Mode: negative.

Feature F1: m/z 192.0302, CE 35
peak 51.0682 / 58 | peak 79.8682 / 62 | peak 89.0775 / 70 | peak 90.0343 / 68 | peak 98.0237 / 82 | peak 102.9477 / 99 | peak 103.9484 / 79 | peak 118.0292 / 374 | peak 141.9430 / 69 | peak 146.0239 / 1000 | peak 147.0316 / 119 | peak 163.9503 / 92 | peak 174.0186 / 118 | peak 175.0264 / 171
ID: The ion is C9H6NO4-. Estimated probability 0.93. tR 5.9 min.
Peaks:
- 90.0343: C6H4N-
- 118.0292: C7H4NO- (C2H2O3 lost)
- 147.0316: C8H5NO2-•
- 175.0264: C9H5NO3-•

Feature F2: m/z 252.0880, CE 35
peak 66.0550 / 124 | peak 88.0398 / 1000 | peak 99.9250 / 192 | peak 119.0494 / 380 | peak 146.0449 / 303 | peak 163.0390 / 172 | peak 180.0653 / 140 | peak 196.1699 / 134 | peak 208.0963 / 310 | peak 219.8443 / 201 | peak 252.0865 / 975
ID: Tentative: N-Lactoyl-tyrosine (N-Lac-Tyr) (C12H15NO5, [M-H]-), c1(O)ccc(CC(N=C(O)C(C)O)C(=O)O)cc1, or a close isomer. Class: Organic acids and derivatives / Carboxylic acids and derivatives. tR 6.6 min.
Peaks:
- 88.0398: C3H6NO2-
- 119.0494: C8H7O-
- 146.0449: C5H8NO4-
- 163.0390: C9H7O3- (C3H7NO2 lost)
- 180.0653: C9H10NO3- (C3H4O2 lost)
- 208.0963: C11H14NO3- (CO2 lost)
- 252.0865: C12H14NO5- precursor

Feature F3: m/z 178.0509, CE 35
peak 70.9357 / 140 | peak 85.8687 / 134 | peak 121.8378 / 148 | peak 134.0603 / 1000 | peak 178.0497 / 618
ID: The ion is C9H8NO3-. Estimated probability 0.96. tR 6.6 min.
Peaks:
- 134.0603: C8H8NO- (CO2 lost)
- 178.0497: C9H8NO3- precursor

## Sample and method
Organism or sample type: Homo sapiens
Instrument: Thermo Fusion Tribrid Orbitrap
Run details: clinical group: ulcerative colitis; material: colon biopsy; treatment: before FMT-AID; sample source: Biopsy; factor: Pre-FMT; chromatography: Reversed phase; ACQUITY UPLC CSH C18 (100 x 1 mm, 1.7 um)
Study: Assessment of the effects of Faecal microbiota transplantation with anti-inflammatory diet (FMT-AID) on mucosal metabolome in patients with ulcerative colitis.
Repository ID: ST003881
